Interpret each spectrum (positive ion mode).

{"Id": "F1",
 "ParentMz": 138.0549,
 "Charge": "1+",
 "peakList": [[94.0656, 33, "C6H8N+"], [96.0449, 41, "C5H6NO+"], [124.0393, 20, "C6H6NO2+"], [138.0550, 999, "C7H8NO2+ precursor"]]}
ID: Ion formula C7H8NO2+; adduct and structure open. Likely class: Pyridines and derivatives. (p = 1.00). Elutes at 344 s. Energy setting: 20.

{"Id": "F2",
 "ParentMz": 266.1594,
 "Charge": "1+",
 "peakList": [[78.9742, 22], [99.0445, 999, "C5H7O2+"], [217.1440, 49], [217.1594, 101], [249.1335, 219, "C11H21O6+"]]}
ID: Ion formula probably C11H24NO6+. (p = 0.84). Elutes at 92 s. Energy setting: 20.

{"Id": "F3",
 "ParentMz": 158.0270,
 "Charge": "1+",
 "peakList": [[77.0393, 151, "C6H5+ phenyl"], [81.0341, 23, "C5H5O+"], [95.0496, 685, "C6H7O+"], [105.0451, 379], [141.0005, 999, "C6H5O2S+"], [158.0271, 92, "C6H8NO2S+ precursor"]]}
ID: Neutral formula C6H7NO2S ([M+H]+); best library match Benzenesulfonamide, SMILES N=S(=O)(O)c1ccccc1. Elutes at 5 s. Energy setting: 20.

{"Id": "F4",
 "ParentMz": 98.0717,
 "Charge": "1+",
 "peakList": [[54.0346, 89, "C3H4N+"], [57.0455, 327, "C2H5N2+"], [65.8826, 22], [67.9582, 25], [71.0610, 38, "C3H7N2+"], [81.0453, 433, "C4H5N2+"], [92.8869, 25], [98.0717, 999, "C4H8N3+ precursor"]]}
ID: Ion formula C4H8N3+; adduct and structure open. (p = 1.00). Elutes at 6 s. Energy setting: 20.

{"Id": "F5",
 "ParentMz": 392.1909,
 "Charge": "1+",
 "peakList": [[99.0445, 999, "C5H7O2+"], [171.0651, 80, "C8H11O4+"]]}
ID: Likely formula C17H26O9 ([M+NH4]+, ion C17H30NO9+). Likely class: Carboxylic acids and derivatives. (p = 0.95). Elutes at 93 s. Energy setting: 20.
Chance of each structure for C17H26O9 [M+NH4]+: C=CC(=O)OCCOCCOCCOCCOC(=O)CCOC(=O)C=C (in silico) 0.17 | none of these 0.83

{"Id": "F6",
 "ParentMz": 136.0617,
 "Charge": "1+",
 "peakList": [[119.0354, 10, "C5H3N4+"], [121.0887, 7], [136.0618, 999, "C5H6N5+ precursor"]]}
ID: Ion formula C5H6N5+; adduct and structure open. (p = 0.99). Elutes at 313 s. Energy setting: 20.

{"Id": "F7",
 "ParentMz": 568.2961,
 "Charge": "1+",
 "peakList": [[99.0445, 999, "C5H7O2+"], [143.0703, 22], [231.1227, 23], [347.1699, 59, "C16H27O8+"], [568.2961, 35, "C25H46NO13+ precursor"]]}
ID: Likely formula C25H42O13 ([M+NH4]+, ion C25H46NO13+). (p = 0.86). Elutes at 109 s. Energy setting: 20.

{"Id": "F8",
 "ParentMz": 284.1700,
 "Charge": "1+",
 "peakList": [[66.8909, 26], [73.0290, 56, "C3H5O2+"], [89.0602, 32], [99.0445, 999, "C5H7O2+"], [117.0549, 152, "C5H9O3+"], [133.0861, 34], [137.9417, 26], [161.0806, 297], [214.9630, 26], [216.7932, 159], [216.8067, 60], [239.2288, 29], [249.1331, 738, "C11H21O6+"], [267.1436, 601, "C11H23O7+"]]}
ID: Likely formula C11H22O7 ([M+NH4]+, ion C11H26NO7+). (p = 0.96). Elutes at 133 s. Energy setting: 20.
Chance of each structure for C11H22O7 [M+NH4]+: O=C(O)CCOCCOCCOCCOCCO (in silico) 0.10 | O=C(CCOCCOCCOCCO)OCCO (in silico) 0.05 | none of these 0.85

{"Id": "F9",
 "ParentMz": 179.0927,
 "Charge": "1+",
 "peakList": [[95.0609, 81, "C5H7N2+"], [137.0822, 999, "C6H9N4+"], [179.0927, 357, "C8H11N4O+ precursor"]]}
ID: Likely formula C8H10N4O ([M+H]+, ion C8H11N4O+). (p = 0.91). Elutes at 5 s. Energy setting: 20.

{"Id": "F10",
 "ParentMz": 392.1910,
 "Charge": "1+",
 "peakList": [[99.0445, 999, "C5H7O2+"], [171.0651, 72, "C8H11O4+"]]}
ID: Likely formula C17H26O9 ([M+NH4]+, ion C17H30NO9+). Likely class: Carboxylic acids and derivatives. (p = 0.95). Elutes at 73 s. Energy setting: 20.
Chance of each structure for C17H26O9 [M+NH4]+: C=CC(=O)OCCOCCOCCOCCOC(=O)CCOC(=O)C=C (in silico) 0.17 | none of these 0.83

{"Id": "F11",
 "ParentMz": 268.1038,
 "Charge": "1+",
 "peakList": [[136.0618, 999, "C5H6N5+"], [217.1063, 32], [268.1039, 691, "C10H14N5O4+ precursor"]]}
ID: Ion formula C10H14N5O4+; adduct and structure open. (p = 0.92). Elutes at 265 s. Energy setting: 20.
Chance of each structure for C10H13N5O4 [M+H]+: 2-(hydroxymethyl)-5-(2-imino-1H-purin-9-yl)oxolane-3,4-diol, N=c1nc2c(c[nH]1)ncn2C1OC(CO)C(O)C1O 0.24 | 2-(6-aminopurin-9-yl)-5-methoxyoxolane-3,4-diol, COC1OC(n2cnc3c(N)ncnc32)C(O)C1O 0.09 | Adenosine, Nc1ncnc2c1ncn2C1OC(CO)C(O)C1O 0.08 | Nc1nncc2c1ncn2C1OC(CO)C(O)C1O 0.05 | none of these 0.54

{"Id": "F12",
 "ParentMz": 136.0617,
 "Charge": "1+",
 "peakList": [[119.0355, 11, "C5H3N4+"], [121.0888, 9], [136.0618, 999, "C5H6N5+ precursor"]]}
ID: Ion formula C5H6N5+; adduct and structure open. (p = 0.99). Elutes at 292 s. Energy setting: 20.

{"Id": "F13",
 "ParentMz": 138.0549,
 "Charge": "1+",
 "peakList": [[94.0656, 35, "C6H8N+"], [96.0448, 49, "C5H6NO+"], [124.0395, 28, "C6H6NO2+"], [138.0550, 999, "C7H8NO2+ precursor"]]}
ID: Ion formula C7H8NO2+; adduct and structure open. Likely class: Pyridines and derivatives. (p = 1.00). Elutes at 364 s. Energy setting: 20.

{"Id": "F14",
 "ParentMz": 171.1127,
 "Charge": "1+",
 "peakList": [[63.0508, 5], [72.0451, 11, "C3H6NO+"], [89.0714, 19, "C3H9N2O+"], [114.0914, 8, "C6H12NO+"], [125.1074, 181, "C7H13N2+"], [126.0915, 14, "C7H12NO+"], [142.0861, 18, "C7H12NO2+"], [153.1023, 14, "C8H13N2O+"], [154.0861, 17, "C8H12NO2+"], [171.1127, 999, "C8H15N2O2+ precursor"]]}
ID: Ion formula C8H15N2O2+; adduct and structure open. (p = 0.99). Elutes at 135 s. Energy setting: 20.

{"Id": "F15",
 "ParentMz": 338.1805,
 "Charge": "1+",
 "peakList": [[59.0499, 236, "C3H7O+"], [99.0444, 999, "C5H7O2+"], [115.0755, 51, "C6H11O2+"], [117.0548, 37], [117.0912, 406, "C6H13O2+"], [175.1328, 226, "C9H19O3+"], [233.1747, 92, "C12H25O4+"], [321.1535, 26], [321.2266, 52]]}
ID: Likely formula C14H24O8 ([M+NH4]+, ion C14H28NO8+). (p = 0.96). Elutes at 89 s. Energy setting: 20.

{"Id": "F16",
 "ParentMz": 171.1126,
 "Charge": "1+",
 "peakList": [[69.9650, 6], [89.0714, 12, "C3H9N2O+"], [114.0918, 7], [123.8430, 5], [125.1074, 177, "C7H13N2+"], [126.0915, 13, "C7H12NO+"], [142.0863, 15, "C7H12NO2+"], [153.0737, 12], [154.0862, 18, "C8H12NO2+"], [171.1127, 999, "C8H15N2O2+ precursor"]]}
ID: Likely formula C8H14N2O2 ([M+H]+, ion C8H15N2O2+). Likely class: Carboxylic acids and derivatives. (p = 0.85). Elutes at 403 s. Energy setting: 20.
Chance of each structure for C8H14N2O2 [M+H]+: CC1=NCCCCC(C(=O)O)N1 0.05 | 2-amino-4-(3,4-dihydro-2H-pyrrol-5-yl)butanoic acid, NC(CCC1=NCCC1)C(=O)O 0.05 | none of these 0.90

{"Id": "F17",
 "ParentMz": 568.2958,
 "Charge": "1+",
 "peakList": [[99.0445, 999, "C5H7O2+"], [214.1961, 23], [231.1227, 23], [347.1699, 61, "C16H27O8+"], [568.2962, 41, "C25H46NO13+ precursor"]]}
ID: Likely formula C25H42O13 ([M+NH4]+, ion C25H46NO13+). (p = 0.86). Elutes at 129 s. Energy setting: 20.

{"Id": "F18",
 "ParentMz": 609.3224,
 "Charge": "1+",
 "peakList": [[59.0611, 999, "C2H7N2+"]]}
ID: Ion formula C27H49N2O13+; adduct and structure open. This ion alone may not settle the call. (p = 0.95). Elutes at 74 s. Energy setting: 20.

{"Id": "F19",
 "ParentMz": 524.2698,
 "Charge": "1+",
 "peakList": [[99.0445, 999, "C5H7O2+"], [303.1438, 41, "C14H23O7+"], [524.2712, 29, "C23H42NO12+ precursor"]]}
ID: Formula C23H38O12 ([M+NH4]+), rings plus double bonds: 5. No structure assigned. Elutes at 73 s. Energy setting: 20.

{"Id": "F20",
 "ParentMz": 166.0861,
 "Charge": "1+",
 "peakList": [[120.0810, 999, "C8H10N+"], [131.0493, 43, "C9H7O+"], [149.0598, 26], [166.0866, 76, "C9H12NO2+ precursor"]]}
ID: Likely formula C9H11NO2 ([M+H]+, ion C9H12NO2+). Likely class: Carboxylic acids and derivatives. (p = 1.00). Elutes at 311 s. Energy setting: 20.
Chance of each structure: Cinnamic acid, O=C(O)C=Cc1ccccc1 as [M+NH4]+ 0.16 | Phenylalanine, NC(Cc1ccccc1)C(=O)O as [M+H]+ 0.07 | none of these 0.77

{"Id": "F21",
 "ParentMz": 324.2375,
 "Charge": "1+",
 "peakList": [[59.0499, 76, "C3H7O+"], [99.0445, 999, "C5H7O2+"], [103.0758, 82, "C5H11O2+"], [115.0756, 247, "C6H11O2+"], [117.0913, 51, "C6H13O2+"], [147.1017, 29], [173.1170, 26], [216.1416, 39], [289.2007, 32], [307.1742, 34]]}
ID: Likely formula C15H30O6 ([M+NH4]+, ion C15H34NO6+). (p = 0.91). Elutes at 88 s. Energy setting: 20.

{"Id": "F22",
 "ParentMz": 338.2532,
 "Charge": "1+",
 "peakList": [[59.0499, 314, "C3H7O+"], [99.0445, 999, "C5H7O2+"], [115.0756, 77, "C6H11O2+"], [117.0548, 62, "C5H9O3+"], [117.0913, 538, "C6H13O2+"], [173.1173, 26], [175.1329, 338, "C9H19O3+"], [215.9614, 34], [233.1747, 145, "C12H25O4+"], [303.3046, 26], [321.1537, 39], [321.2270, 74, "C16H33O6+"], [321.3156, 46], [338.2535, 227, "C16H36NO6+ precursor"]]}
ID: Ion formula probably C16H36NO6+. (p = 0.76). Elutes at 98 s. Energy setting: 20.

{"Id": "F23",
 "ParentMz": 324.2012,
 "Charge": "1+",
 "peakList": [[59.0499, 69, "C3H7O+"], [99.0445, 999, "C5H7O2+"], [103.0757, 79, "C5H11O2+"], [115.0756, 203, "C6H11O2+"], [117.0912, 43, "C6H13O2+"], [147.1016, 33], [216.1437, 56], [289.1992, 33], [307.1746, 50], [324.2024, 66, "C14H30NO7+ precursor"]]}
ID: Likely formula C14H26O7 ([M+NH4]+, ion C14H30NO7+). (p = 0.96). Elutes at 85 s. Energy setting: 20.
Chance of each structure for C14H26O7 [M+NH4]+: C=CC(=O)OCCOCCOCCOCCOCCOC 0.38 | none of these 0.62

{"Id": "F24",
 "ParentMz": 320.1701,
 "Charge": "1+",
 "peakList": [[99.0445, 999, "C5H7O2+"], [216.2067, 26], [216.2224, 21]]}
ID: Ion formula C14H26NO7+; adduct and structure open. (p = 0.99). Elutes at 76 s. Energy setting: 20.

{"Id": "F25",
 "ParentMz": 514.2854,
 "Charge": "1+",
 "peakList": [[89.0603, 26], [99.0445, 999, "C5H7O2+"], [117.0550, 35], [133.0861, 32], [161.0808, 67, "C7H13O4+"], [231.1227, 23], [249.1331, 258, "C11H21O6+"], [347.1700, 42], [497.2598, 45, "C22H41O12+"], [514.2863, 25, "C22H44NO12+ precursor"]]}
ID: Likely formula C22H40O12 ([M+NH4]+, ion C22H44NO12+). Likely class: Carboxylic acids and derivatives. (p = 0.95). Elutes at 75 s. Energy setting: 20.
Chance of each structure for C22H40O12 [M+NH4]+: C=CC(=O)OCCOCCOCCOCCOCCOCCOCCOCCOCCC(=O)O 0.06 | O=C1CCOCCOCCOCCOCCOC(=O)CCOCCOCCOCCOCCO1 (in silico) 0.05 | none of these 0.89

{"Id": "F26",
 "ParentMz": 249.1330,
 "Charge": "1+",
 "peakList": [[99.0445, 999, "C5H7O2+"]]}
ID: Ion formula C11H21O6+; adduct and structure open. (p = 1.00). Elutes at 93 s. Energy setting: 20.

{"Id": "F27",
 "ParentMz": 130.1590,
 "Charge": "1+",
 "peakList": [[57.0706, 20, "C4H9+"], [74.0970, 12, "C4H12N+"], [76.0475, 6], [85.1016, 9, "C6H13+"], [96.9881, 5], [123.8373, 6], [130.1591, 999, "C8H20N+ precursor"]]}
ID: Ion formula C8H20N+; adduct and structure open. Likely class: Organonitrogen compounds. (p = 1.00). Elutes at 243 s. Energy setting: 20.

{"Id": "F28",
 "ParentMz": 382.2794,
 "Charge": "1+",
 "peakList": [[59.0499, 333, "C3H7O+"], [97.0651, 38], [99.0445, 306, "C5H7O2+"], [101.0968, 44, "C6H13O+"], [103.0759, 35], [115.0756, 999, "C6H11O2+"], [117.0912, 440, "C6H13O2+"], [173.1173, 153, "C9H17O3+"], [175.1330, 195, "C9H19O3+"], [231.1590, 151], [233.1741, 71], [289.2017, 32], [347.2425, 56], [382.2799, 63, "C18H40NO7+ precursor"]]}
ID: Likely formula C18H36O7 ([M+NH4]+, ion C18H40NO7+). Likely class: Organooxygen compounds. (p = 0.93). Elutes at 81 s. Energy setting: 20.

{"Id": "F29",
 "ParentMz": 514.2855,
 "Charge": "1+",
 "peakList": [[89.0602, 23], [99.0445, 999, "C5H7O2+"], [117.0549, 40], [161.0808, 65, "C7H13O4+"], [249.1331, 239, "C11H21O6+"], [347.1696, 50], [497.2591, 47, "C22H41O12+"], [514.2859, 31, "C22H44NO12+ precursor"]]}
ID: Likely formula C22H40O12 ([M+NH4]+, ion C22H44NO12+). Likely class: Carboxylic acids and derivatives. (p = 0.95). Elutes at 96 s. Energy setting: 20.
Chance of each structure for C22H40O12 [M+NH4]+: C=CC(=O)OCCOCCOCCOCCOCCOCCOCCOCCOCCC(=O)O 0.06 | O=C1CCOCCOCCOCCOCCOC(=O)CCOCCOCCOCCOCCO1 (in silico) 0.05 | none of these 0.89

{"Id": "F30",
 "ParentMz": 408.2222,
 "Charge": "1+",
 "peakList": [[99.0445, 999, "C5H7O2+"], [408.2224, 59, "C18H34NO9+ precursor"]]}
ID: Ion formula C18H34NO9+; adduct and structure open. Likely class: Carboxylic acids and derivatives. (p = 0.97). Elutes at 95 s. Energy setting: 20.

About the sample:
Mass spectrometer: Q Exactive
Method: HILIC positive mode
Run type: pooled QC
Sample metadata: chromatography: HILIC; SeQuant ZIC- pHILIC (150 x 2.1mm,5um); material: Bacterial cells
Dataset: Homarine catabolism: Ruegeria pomeroyi DSS-3 comparative metabolomics under homarine and glucose supported growth
Accession: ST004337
